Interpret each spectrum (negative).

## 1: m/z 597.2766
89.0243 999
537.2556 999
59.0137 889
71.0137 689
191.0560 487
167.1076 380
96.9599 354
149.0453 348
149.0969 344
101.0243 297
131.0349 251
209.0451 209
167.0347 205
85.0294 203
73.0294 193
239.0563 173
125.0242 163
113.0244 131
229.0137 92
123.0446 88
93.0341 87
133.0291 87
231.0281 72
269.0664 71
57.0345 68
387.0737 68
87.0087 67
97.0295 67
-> Likely formula C24H42O13 ([M+CH3COO]-, ion C26H45O15-). Confidence 0.92. CE 27.5.
Peaks: 57.0345 = C3H5O-; 59.0137 = C2H3O2-; 71.0137 = C3H3O2-; 73.0294 = C3H5O2-; 85.0294 = C4H5O2-; 87.0087 = C3H3O3-; 89.0243 = C3H5O3-; 93.0341 = C6H5O-; 97.0295 = C5H5O2-; 101.0243 = C4H5O3-; 113.0244 = C5H5O3-; 123.0446 = C7H7O2-; 125.0242 = C6H5O3-; 131.0349 = C5H7O4-; 133.0291 = C8H5O2-; 149.0453 = C5H9O5-; 149.0969 = C10H13O-; 167.0347 = C8H7O4-; 167.1076 = C10H15O2-; 191.0560 = C7H11O6-; 209.0451 = C10H9O5-; 239.0563 = C11H11O6-; 269.0664 = C12H13O7-; 537.2556 = C24H41O13- (loss of C2H4O2)

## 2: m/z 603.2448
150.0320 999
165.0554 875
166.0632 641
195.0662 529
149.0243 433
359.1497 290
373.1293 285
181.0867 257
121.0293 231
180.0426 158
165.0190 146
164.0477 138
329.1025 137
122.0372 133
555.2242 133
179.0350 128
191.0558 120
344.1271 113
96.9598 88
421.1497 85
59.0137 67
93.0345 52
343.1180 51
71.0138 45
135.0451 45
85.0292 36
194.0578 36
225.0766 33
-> Likely formula C31H40O12 ([M-H]-, ion C31H39O12-). Class: Dibenzylbutane lignans. Confidence 0.98. CE 27.5.
Peaks: 59.0137 = C2H3O2-; 71.0138 = C3H3O2-; 93.0345 = C6H5O-; 121.0293 = C7H5O2-; 122.0372 = C7H6O2-•; 135.0451 = C8H7O2-; 149.0243 = C8H5O3-; 150.0320 = C8H6O3-•; 164.0477 = C9H8O3-•; 165.0190 = C8H5O4-; 165.0554 = C9H9O3-; 166.0632 = C9H10O3-•; 179.0350 = C9H7O4-; 180.0426 = C9H8O4-•; 181.0867 = C10H13O3-; 191.0558 = C7H11O6-; 195.0662 = C10H11O4-; 329.1025 = C18H17O6-; 343.1180 = C19H19O6-; 344.1271 = C19H20O6-•; 359.1497 = C20H23O6-; 373.1293 = C20H21O7-; 421.1497 = C21H25O9- (loss of C10H14O3); 555.2242 = C30H35O10- (loss of CH4O2)
Chance of each structure for C31H40O12 [M-H]-: 0.18 COc1cc(C(O)C(CO)Oc2ccc(C(O)C(CO)Oc3c(OC)cc(CCCO)cc3OC)cc2OC)ccc1O; 0.11 COc1cc(C(O)C(CO)Oc2c(OC)cc(C(O)C(CO)Oc3ccc(CCCO)cc3OC)cc2OC)ccc1O (in silico); 0.71 not listed

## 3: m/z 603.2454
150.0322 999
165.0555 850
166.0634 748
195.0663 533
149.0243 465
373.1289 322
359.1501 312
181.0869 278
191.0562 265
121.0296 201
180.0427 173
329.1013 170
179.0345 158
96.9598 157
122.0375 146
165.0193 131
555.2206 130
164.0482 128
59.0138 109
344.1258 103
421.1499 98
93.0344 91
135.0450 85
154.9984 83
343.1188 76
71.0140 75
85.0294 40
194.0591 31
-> Likely formula C31H40O12 ([M-H]-, ion C31H39O12-). Class: Dibenzylbutane lignans. Confidence 0.97. CE 27.5.
Peaks: 59.0138 = C2H3O2-; 71.0140 = C3H3O2-; 85.0294 = C4H5O2-; 93.0344 = C6H5O-; 121.0296 = C7H5O2-; 122.0375 = C7H6O2-•; 135.0450 = C8H7O2-; 149.0243 = C8H5O3-; 150.0322 = C8H6O3-•; 164.0482 = C9H8O3-•; 165.0193 = C8H5O4-; 165.0555 = C9H9O3-; 166.0634 = C9H10O3-•; 179.0345 = C9H7O4-; 180.0427 = C9H8O4-•; 181.0869 = C10H13O3-; 191.0562 = C7H11O6-; 195.0663 = C10H11O4-; 343.1188 = C19H19O6-; 344.1258 = C19H20O6-•; 359.1501 = C20H23O6-; 373.1289 = C20H21O7-; 421.1499 = C21H25O9- (loss of C10H14O3)
Chance of each structure for C31H40O12 [M-H]-: 0.18 COc1cc(C(O)C(CO)Oc2ccc(C(O)C(CO)Oc3c(OC)cc(CCCO)cc3OC)cc2OC)ccc1O; 0.11 COc1cc(C(O)C(CO)Oc2c(OC)cc(C(O)C(CO)Oc3ccc(CCCO)cc3OC)cc2OC)ccc1O (in silico); 0.71 not listed

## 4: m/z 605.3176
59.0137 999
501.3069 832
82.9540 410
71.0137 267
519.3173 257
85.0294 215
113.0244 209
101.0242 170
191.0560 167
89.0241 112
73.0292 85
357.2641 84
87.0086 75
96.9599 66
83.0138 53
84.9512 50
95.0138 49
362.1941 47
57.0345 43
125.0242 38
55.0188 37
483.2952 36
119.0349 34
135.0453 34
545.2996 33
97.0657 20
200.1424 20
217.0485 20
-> Likely formula C29H50O13 ([M-H]-, ion C29H49O13-). Confidence 0.90. CE 27.5.
Peaks: 57.0345 = C3H5O-; 59.0137 = C2H3O2-; 71.0137 = C3H3O2-; 73.0292 = C3H5O2-; 83.0138 = C4H3O2-; 85.0294 = C4H5O2-; 87.0086 = C3H3O3-; 89.0241 = C3H5O3-; 95.0138 = C5H3O2-; 101.0242 = C4H5O3-; 113.0244 = C5H5O3-; 191.0560 = C7H11O6-; 357.2641 = C20H37O5-; 501.3069 = C26H45O9- (loss of C3H4O4); 519.3173 = C26H47O10- (loss of C3H2O3)

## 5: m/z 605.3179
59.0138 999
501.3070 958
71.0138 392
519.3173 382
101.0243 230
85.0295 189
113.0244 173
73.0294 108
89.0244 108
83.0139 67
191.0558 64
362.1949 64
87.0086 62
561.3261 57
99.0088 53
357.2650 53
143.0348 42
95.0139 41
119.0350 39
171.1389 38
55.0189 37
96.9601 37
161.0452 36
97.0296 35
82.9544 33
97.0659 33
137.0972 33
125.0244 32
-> Likely formula C29H50O13 ([M-H]-, ion C29H49O13-). Confidence 0.92. CE 27.5.
Peaks: 59.0138 = C2H3O2-; 71.0138 = C3H3O2-; 73.0294 = C3H5O2-; 83.0139 = C4H3O2-; 85.0295 = C4H5O2-; 87.0086 = C3H3O3-; 89.0244 = C3H5O3-; 95.0139 = C5H3O2-; 99.0088 = C4H3O3-; 101.0243 = C4H5O3-; 113.0244 = C5H5O3-; 143.0348 = C6H7O4-; 191.0558 = C7H11O6-; 357.2650 = C20H37O5-; 501.3070 = C26H45O9- (loss of C3H4O4); 519.3173 = C26H47O10- (loss of C3H2O3); 561.3261 = C28H49O11- (loss of CO2)

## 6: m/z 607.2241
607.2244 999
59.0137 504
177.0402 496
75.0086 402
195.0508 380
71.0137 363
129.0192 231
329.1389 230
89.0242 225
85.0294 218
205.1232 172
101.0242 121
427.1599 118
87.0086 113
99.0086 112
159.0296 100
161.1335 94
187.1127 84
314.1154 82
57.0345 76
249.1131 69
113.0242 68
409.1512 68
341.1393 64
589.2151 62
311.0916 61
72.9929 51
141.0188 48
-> Likely formula C26H40O16 ([M-H]-, ion C26H39O16-). Confidence 0.98. CE 27.5.
Peaks: 57.0345 = C3H5O-; 59.0137 = C2H3O2-; 71.0137 = C3H3O2-; 72.9929 = C2HO3-; 75.0086 = C2H3O3-; 85.0294 = C4H5O2-; 87.0086 = C3H3O3-; 89.0242 = C3H5O3-; 99.0086 = C4H3O3-; 101.0242 = C4H5O3-; 113.0242 = C5H5O3-; 129.0192 = C5H5O4-; 141.0188 = C6H5O4-; 159.0296 = C6H7O5-; 161.1335 = C12H17-; 177.0402 = C6H9O6-; 187.1127 = C13H15O-; 195.0508 = C6H11O7-; 205.1232 = C13H17O2-; 249.1131 = C14H17O4-; 311.0916 = C18H15O5-; 314.1154 = C18H18O5-•; 329.1389 = C19H21O5-; 409.1512 = C20H25O9- (loss of C6H14O7); 427.1599 = C20H27O10- (loss of C6H12O6); 589.2151 = C26H37O15- (loss of H2O); 607.2244 = C26H39O16- precursor

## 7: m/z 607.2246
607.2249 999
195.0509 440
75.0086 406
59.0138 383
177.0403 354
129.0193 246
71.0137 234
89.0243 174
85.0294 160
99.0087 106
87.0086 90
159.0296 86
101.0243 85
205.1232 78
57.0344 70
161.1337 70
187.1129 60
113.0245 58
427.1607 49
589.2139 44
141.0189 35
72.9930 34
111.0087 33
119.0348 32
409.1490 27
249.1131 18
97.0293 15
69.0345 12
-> Likely formula C26H40O16 ([M-H]-, ion C26H39O16-). Confidence 0.99. CE 27.5.
Peaks: 57.0344 = C3H5O-; 59.0138 = C2H3O2-; 71.0137 = C3H3O2-; 72.9930 = C2HO3-; 75.0086 = C2H3O3-; 85.0294 = C4H5O2-; 87.0086 = C3H3O3-; 89.0243 = C3H5O3-; 99.0087 = C4H3O3-; 101.0243 = C4H5O3-; 111.0087 = C5H3O3-; 113.0245 = C5H5O3-; 119.0348 = C4H7O4-; 129.0193 = C5H5O4-; 141.0189 = C6H5O4-; 159.0296 = C6H7O5-; 161.1337 = C12H17-; 177.0403 = C6H9O6-; 187.1129 = C13H15O-; 195.0509 = C6H11O7-; 205.1232 = C13H17O2-; 249.1131 = C14H17O4-; 409.1490 = C20H25O9- (loss of C6H14O7); 427.1607 = C20H27O10- (loss of C6H12O6); 589.2139 = C26H37O15- (loss of H2O); 607.2249 = C26H39O16- precursor

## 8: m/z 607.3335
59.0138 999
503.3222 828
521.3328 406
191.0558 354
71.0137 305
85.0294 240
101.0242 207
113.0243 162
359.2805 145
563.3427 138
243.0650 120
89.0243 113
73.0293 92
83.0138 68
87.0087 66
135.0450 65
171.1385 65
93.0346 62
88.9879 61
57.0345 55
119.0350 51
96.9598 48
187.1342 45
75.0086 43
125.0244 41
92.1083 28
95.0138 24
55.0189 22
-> Likely formula C29H52O13 ([M-H]-, ion C29H51O13-). Confidence 0.91. CE 27.5.
Peaks: 57.0345 = C3H5O-; 59.0138 = C2H3O2-; 71.0137 = C3H3O2-; 73.0293 = C3H5O2-; 75.0086 = C2H3O3-; 83.0138 = C4H3O2-; 85.0294 = C4H5O2-; 87.0087 = C3H3O3-; 88.9879 = C2HO4-; 89.0243 = C3H5O3-; 93.0346 = C6H5O-; 101.0242 = C4H5O3-; 113.0243 = C5H5O3-; 119.0350 = C4H7O4-; 125.0244 = C6H5O3-; 135.0450 = C8H7O2-; 171.1385 = C10H19O2-; 187.1342 = C10H19O3-; 191.0558 = C7H11O6-; 359.2805 = C20H39O5-; 503.3222 = C26H47O9- (loss of C3H4O4); 521.3328 = C26H49O10- (loss of C3H2O3); 563.3427 = C28H51O11- (loss of CO2)

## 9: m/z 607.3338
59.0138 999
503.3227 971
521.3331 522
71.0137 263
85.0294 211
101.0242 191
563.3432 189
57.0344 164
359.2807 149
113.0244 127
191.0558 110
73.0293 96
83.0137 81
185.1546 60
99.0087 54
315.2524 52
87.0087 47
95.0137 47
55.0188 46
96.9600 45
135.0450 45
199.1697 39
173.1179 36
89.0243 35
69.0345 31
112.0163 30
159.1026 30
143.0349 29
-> Likely formula C29H52O13 ([M-H]-, ion C29H51O13-). Confidence 0.92. CE 27.5.
Peaks: 55.0188 = C3H3O-; 57.0344 = C3H5O-; 59.0138 = C2H3O2-; 71.0137 = C3H3O2-; 73.0293 = C3H5O2-; 83.0137 = C4H3O2-; 85.0294 = C4H5O2-; 87.0087 = C3H3O3-; 95.0137 = C5H3O2-; 99.0087 = C4H3O3-; 101.0242 = C4H5O3-; 113.0244 = C5H5O3-; 135.0450 = C8H7O2-; 185.1546 = C11H21O2-; 191.0558 = C7H11O6-; 359.2807 = C20H39O5-; 503.3227 = C26H47O9- (loss of C3H4O4); 521.3331 = C26H49O10- (loss of C3H2O3); 563.3432 = C28H51O11- (loss of CO2)

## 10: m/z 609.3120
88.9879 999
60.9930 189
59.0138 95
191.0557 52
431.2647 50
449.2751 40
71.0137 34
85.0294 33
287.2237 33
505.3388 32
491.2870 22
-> Precursor ion composition C28H49O14-; no structure assigned. CE 27.5.
Peaks: 59.0138 = C2H3O2-; 60.9930 = CHO3-; 88.9879 = C2HO4-; 191.0557 = C7H11O6-; 431.2647 = C22H39O8- (loss of C6H10O6); 449.2751 = C22H41O9- (loss of C6H8O5)

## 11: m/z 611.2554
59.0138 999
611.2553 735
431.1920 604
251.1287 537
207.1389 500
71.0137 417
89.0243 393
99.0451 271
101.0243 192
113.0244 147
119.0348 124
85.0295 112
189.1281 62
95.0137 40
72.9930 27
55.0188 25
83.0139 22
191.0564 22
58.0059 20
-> Likely formula C26H44O16 ([M-H]-, ion C26H43O16-). Confidence 0.92. CE 27.5.
Peaks: 59.0138 = C2H3O2-; 71.0137 = C3H3O2-; 85.0295 = C4H5O2-; 89.0243 = C3H5O3-; 95.0137 = C5H3O2-; 99.0451 = C5H7O2-; 101.0243 = C4H5O3-; 113.0244 = C5H5O3-; 119.0348 = C4H7O4-; 189.1281 = C13H17O-; 207.1389 = C13H19O2-; 251.1287 = C14H19O4-; 431.1920 = C20H31O10- (loss of C6H12O6); 611.2553 = C26H43O16- precursor

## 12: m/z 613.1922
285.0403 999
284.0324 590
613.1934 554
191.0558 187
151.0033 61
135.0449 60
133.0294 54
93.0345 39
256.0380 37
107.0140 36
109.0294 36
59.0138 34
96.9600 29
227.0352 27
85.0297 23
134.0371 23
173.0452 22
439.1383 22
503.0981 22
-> Likely formula C31H34O13 ([M-H]-, ion C31H33O13-). Class: Flavonoids. Confidence 0.96. CE 27.5.
Peaks: 133.0294 = C8H5O2-; 135.0449 = C8H7O2-; 191.0558 = C7H11O6-; 284.0324 = C15H8O6-•; 285.0403 = C15H9O6-; 613.1934 = C31H33O13- precursor

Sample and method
Species named by the depositors: Nerium oleander
Acquired on: Q Exactive
Dataset: Reference metabolome of Nerium oleander, several tissues, redundant spectra removed
